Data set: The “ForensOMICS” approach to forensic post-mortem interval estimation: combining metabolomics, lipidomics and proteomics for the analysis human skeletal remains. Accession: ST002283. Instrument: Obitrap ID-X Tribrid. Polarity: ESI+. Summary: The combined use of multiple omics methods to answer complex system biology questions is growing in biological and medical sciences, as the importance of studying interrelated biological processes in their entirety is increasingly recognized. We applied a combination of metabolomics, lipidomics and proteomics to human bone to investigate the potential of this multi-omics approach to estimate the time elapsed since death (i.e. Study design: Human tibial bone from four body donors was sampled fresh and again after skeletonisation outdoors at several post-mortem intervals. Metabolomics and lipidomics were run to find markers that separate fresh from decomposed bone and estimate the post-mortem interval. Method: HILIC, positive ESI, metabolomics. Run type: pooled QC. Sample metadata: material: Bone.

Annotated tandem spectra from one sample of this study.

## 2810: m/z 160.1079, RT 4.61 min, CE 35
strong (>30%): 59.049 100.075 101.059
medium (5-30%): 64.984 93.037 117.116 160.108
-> Fragments: 101.059 C5H9O2+, 59.049 C3H7O+. Ion C6H14N3O2+, likely [M+H]+ of C6H13N3O2; structure open. Likely class: Carboxylic acids and derivatives.
Ranked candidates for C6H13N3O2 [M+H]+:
  Guanidinobutyric acid methyl ester, COC(=O)CCCNC(=N)N (47%)
  none of these (53%)

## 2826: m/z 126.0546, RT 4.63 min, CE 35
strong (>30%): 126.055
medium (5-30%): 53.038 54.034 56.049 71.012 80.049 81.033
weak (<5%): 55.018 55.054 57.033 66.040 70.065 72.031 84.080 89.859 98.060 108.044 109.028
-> Main product ions: 81.033 C5H5O+, 80.049 C5H6N+, 71.012 C3H3O2+, 56.049 C3H6N+, 54.034 C3H4N+, 53.038 C4H5+. The ion is C6H8NO2+.

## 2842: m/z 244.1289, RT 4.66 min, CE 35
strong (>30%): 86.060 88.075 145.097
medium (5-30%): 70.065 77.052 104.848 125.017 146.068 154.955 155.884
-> Peaks explained: 145.097 C6H13N2O2+, 88.075 C4H10NO+, 86.060 C4H8NO+, 70.065 C4H8N+. The ion is C10H18N3O4+.
Ranked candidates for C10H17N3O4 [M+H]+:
  CC(=O)NCC(=O)NCC(=O)N1CCOCC1 (in silico) (14%)
  none of these (86%)

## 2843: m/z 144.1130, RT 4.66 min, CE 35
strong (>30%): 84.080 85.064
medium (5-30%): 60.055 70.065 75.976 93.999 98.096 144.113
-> Fragment formulas: 85.064 C5H9O+, 84.080 C5H10N+. Ion C6H14N3O+, likely [M+H]+ of C6H13N3O; structure open.
Ranked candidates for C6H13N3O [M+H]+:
  2-(4-oxopentyl)guanidine, CC(=O)CCCN=C(N)N (28%)
  none of these (72%)

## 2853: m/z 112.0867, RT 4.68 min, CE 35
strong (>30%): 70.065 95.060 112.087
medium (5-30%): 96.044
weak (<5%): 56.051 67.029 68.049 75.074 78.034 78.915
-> The ion is C5H10N3+.

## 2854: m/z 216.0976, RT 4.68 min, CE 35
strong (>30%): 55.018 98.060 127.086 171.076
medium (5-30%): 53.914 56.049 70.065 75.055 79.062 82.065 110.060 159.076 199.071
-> Peaks explained: 171.076 C7H11N2O3+, 127.086 C6H11N2O+, 110.060 C6H8NO+, 98.060 C5H8NO+, 70.065 C4H8N+, 55.018 C3H3O+. Ion C8H14N3O4+, likely [M+H]+ of C8H13N3O4; structure open.

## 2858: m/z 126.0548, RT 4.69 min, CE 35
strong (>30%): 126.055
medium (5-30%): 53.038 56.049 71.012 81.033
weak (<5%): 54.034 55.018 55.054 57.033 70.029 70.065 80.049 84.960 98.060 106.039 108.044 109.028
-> Main product ions: 81.033 C5H5O+, 71.012 C3H3O2+, 53.038 C4H5+. The ion is C6H8NO2+.

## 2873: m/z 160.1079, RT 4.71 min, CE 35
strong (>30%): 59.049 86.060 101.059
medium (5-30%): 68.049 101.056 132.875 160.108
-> Fragments: 101.059 C5H9O2+, 86.060 C4H8NO+, 59.049 C3H7O+. Ion C6H14N3O2+, likely [M+H]+ of C6H13N3O2; structure open. Likely class: Carboxylic acids and derivatives.
Ranked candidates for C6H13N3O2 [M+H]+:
  Guanidinobutyric acid methyl ester, COC(=O)CCCNC(=N)N (24%)
  none of these (76%)

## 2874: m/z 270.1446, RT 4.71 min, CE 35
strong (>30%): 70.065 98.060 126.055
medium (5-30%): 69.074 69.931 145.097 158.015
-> Fragments: 126.055 C6H8NO2+, 98.060 C5H8NO+, 70.065 C4H8N+. Ion C12H20N3O4+, likely [M+H]+ of C12H19N3O4; structure open.

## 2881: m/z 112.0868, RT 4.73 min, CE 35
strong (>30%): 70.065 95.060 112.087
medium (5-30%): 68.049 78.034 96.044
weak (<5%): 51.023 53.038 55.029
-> Assigned ions: 95.060 C5H7N2+, 70.065 C4H8N+, 68.049 C4H6N+. Ion C5H10N3+, likely [M+H]+ of C5H9N3; structure open.
Ranked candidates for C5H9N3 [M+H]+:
  2,5-dihydropyrrole-1-carboximidamide, N=C(N)N1CC=CC1 (29%)
  5-imino-3,4-dihydro-2H-pyridin-6-amine, N=C1CCCN=C1N (6%)
  none of these (65%)

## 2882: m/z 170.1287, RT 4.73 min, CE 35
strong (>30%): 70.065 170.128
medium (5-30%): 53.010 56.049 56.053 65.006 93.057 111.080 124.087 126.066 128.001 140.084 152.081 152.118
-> Peaks explained: 126.066 C5H8N3O+, 124.087 C6H10N3+, 70.065 C4H8N+. The ion is C8H16N3O+.

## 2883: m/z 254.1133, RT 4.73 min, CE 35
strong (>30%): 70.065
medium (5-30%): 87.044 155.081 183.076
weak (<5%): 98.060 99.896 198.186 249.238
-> Assigned ions: 183.076 C8H11N2O3+, 155.081 C7H11N2O2+, 87.044 C4H7O2+, 70.065 C4H8N+. The ion is C11H16N3O4+. Likely class: Carboxylic acids and derivatives.

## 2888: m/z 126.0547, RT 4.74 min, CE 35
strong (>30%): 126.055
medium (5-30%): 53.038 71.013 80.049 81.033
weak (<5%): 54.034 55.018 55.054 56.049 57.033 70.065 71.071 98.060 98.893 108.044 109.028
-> Fragment formulas: 71.013 C3H3O2+, 53.038 C4H5+. The ion is C6H8NO2+.

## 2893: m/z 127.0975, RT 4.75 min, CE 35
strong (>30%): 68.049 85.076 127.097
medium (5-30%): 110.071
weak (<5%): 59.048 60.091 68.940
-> Peaks explained: 85.076 C4H9N2+, 68.049 C4H6N+. Ion C5H11N4+, likely [M+H]+ of C5H10N4; structure open.
Ranked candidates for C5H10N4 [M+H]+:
  2-(3-cyanopropyl)guanidine, N#CCCCN=C(N)N (49%)
  5,6-dihydro-1H-pyridazine-2-carboximidamide, N=C(N)N1C=CCCN1 (4%)
  none of these (47%)

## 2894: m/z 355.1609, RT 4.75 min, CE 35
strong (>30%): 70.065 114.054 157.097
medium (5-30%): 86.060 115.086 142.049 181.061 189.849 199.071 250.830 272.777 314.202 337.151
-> Main product ions: 157.097 C7H13N2O2+, 142.049 C6H8NO3+, 114.054 C5H8NO2+, 70.065 C4H8N+. Best ion formula, uncertain: C15H23N4O6+.

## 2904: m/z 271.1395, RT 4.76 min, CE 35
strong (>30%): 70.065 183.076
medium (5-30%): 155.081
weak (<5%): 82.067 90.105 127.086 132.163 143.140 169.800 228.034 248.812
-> Ion C11H19N4O4+, likely [M+H]+ of C11H18N4O4; structure open.
Ranked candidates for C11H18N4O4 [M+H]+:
  CC(NC(=O)C1CCCN1C(=O)CNC=O)C(N)=O (in silico) (11%)
  CC(NC(=O)CNC(=O)C1CCCN1C=O)C(N)=O (in silico) (8%)
  none of these (81%)

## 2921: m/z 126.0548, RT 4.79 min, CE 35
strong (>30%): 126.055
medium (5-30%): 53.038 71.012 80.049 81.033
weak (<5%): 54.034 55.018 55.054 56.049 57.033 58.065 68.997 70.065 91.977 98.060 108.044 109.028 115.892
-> Fragments: 81.033 C5H5O+, 80.049 C5H6N+, 53.038 C4H5+. The ion is C6H8NO2+.

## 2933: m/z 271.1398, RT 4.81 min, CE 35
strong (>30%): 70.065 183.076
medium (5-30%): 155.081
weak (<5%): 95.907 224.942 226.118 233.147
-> Main product ions: 183.076 C8H11N2O3+, 155.081 C7H11N2O2+, 70.065 C4H8N+. Ion C11H19N4O4+, likely [M+H]+ of C11H18N4O4; structure open. Likely class: Carboxylic acids and derivatives.
Ranked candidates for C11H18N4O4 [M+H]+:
  CC(NC(=O)C1CCCN1C(=O)CNC=O)C(N)=O (in silico) (11%)
  CC(NC(=O)CNC(=O)C1CCCN1C=O)C(N)=O (in silico) (8%)
  none of these (81%)

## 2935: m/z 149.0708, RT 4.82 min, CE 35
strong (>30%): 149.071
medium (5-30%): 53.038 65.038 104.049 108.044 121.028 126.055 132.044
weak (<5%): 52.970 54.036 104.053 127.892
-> Fragment formulas: 132.044 C8H6NO+, 104.049 C7H6N+, 65.038 C5H5+, 53.038 C4H5+. Ion C8H9N2O+, likely [M+H]+ of C8H8N2O; structure open.

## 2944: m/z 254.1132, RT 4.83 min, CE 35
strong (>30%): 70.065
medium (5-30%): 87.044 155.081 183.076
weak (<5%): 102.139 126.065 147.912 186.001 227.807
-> Peaks explained: 183.076 C8H11N2O3+, 155.081 C7H11N2O2+, 87.044 C4H7O2+, 70.065 C4H8N+. The ion is C11H16N3O4+.

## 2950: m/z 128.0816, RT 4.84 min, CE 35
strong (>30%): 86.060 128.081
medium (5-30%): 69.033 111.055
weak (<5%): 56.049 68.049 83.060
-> Fragment formulas: 111.055 C5H7N2O+, 86.060 C4H8NO+, 83.060 C4H7N2+, 69.033 C4H5O+. The ion is C5H10N3O+.
Ranked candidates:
  4-guanidinobutanoic acid, NC(N)=NCCCC(=O)O as [M+H-H2O]+ (7%)
  NC1=NCCCC(=O)N1 as [M+H]+ (in silico) (4%)
  none of these (89%)

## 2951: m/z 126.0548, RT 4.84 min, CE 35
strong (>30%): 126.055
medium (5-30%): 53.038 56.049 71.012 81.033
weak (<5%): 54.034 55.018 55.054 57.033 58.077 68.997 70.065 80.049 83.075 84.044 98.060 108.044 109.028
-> Peaks explained: 81.033 C5H5O+, 71.012 C3H3O2+, 53.038 C4H5+. The ion is C6H8NO2+.

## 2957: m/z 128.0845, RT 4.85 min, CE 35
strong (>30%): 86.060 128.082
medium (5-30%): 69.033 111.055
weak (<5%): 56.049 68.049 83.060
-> Peaks explained: 111.055 C5H7N2O+, 86.060 C4H8NO+, 69.033 C4H5O+. Ion C5H10N3O+, likely [M+H]+ of C5H9N3O; structure open.
Ranked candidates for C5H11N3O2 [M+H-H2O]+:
  4-guanidinobutanoic acid, NC(N)=NCCCC(=O)O (11%)
  none of these (89%)

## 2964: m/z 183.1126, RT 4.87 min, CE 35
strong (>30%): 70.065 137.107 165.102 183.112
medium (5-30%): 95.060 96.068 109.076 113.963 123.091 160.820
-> Fragment formulas: 165.102 C9H13N2O+, 137.107 C8H13N2+, 70.065 C4H8N+. Ion C9H15N2O2+, likely [M+H]+ of C9H14N2O2; structure open.
Ranked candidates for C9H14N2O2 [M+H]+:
  6-(1H-imidazol-5-yl)hexanoic acid, O=C(O)CCCCCc1cnc[nH]1 (17%)
  none of these (83%)

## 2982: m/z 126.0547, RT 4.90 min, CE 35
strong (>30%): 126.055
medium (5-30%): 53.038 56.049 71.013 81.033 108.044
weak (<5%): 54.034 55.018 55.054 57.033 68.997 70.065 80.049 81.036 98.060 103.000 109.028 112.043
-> Main product ions: 71.013 C3H3O2+, 53.038 C4H5+. The ion is C6H8NO2+.

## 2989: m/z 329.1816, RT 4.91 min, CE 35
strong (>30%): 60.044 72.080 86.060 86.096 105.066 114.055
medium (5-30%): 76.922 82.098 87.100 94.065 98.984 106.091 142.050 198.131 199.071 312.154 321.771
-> Fragment formulas: 114.055 C5H8NO2+, 86.096 C5H12N+, 72.080 C4H10N+, 60.044 C2H6NO+. Ion C14H25N4O5+, likely [M+H]+ of C14H24N4O5; structure open.

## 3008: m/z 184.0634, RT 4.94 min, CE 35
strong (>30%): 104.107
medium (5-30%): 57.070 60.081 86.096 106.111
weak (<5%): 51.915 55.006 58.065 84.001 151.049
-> Assigned ions: 104.107 C5H14NO+, 86.096 C5H12N+, 60.081 C3H10N+, 57.070 C4H9+. The ion is C5H14NO4S+. Likely class: Organic sulfuric acids and derivatives.

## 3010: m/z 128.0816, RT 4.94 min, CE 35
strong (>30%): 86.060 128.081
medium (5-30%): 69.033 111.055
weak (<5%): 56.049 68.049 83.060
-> Peaks explained: 86.060 C4H8NO+, 69.033 C4H5O+. The ion is C5H10N3O+.
Ranked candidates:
  4-guanidinobutanoic acid, NC(N)=NCCCC(=O)O as [M+H-H2O]+ (7%)
  NC1=NCCCC(=O)N1 as [M+H]+ (in silico) (4%)
  none of these (89%)

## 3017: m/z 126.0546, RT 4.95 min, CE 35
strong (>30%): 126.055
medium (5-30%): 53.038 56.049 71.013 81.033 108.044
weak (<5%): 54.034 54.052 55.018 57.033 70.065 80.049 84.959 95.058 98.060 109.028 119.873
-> Fragments: 81.033 C5H5O+, 53.038 C4H5+. The ion is C6H8NO2+.
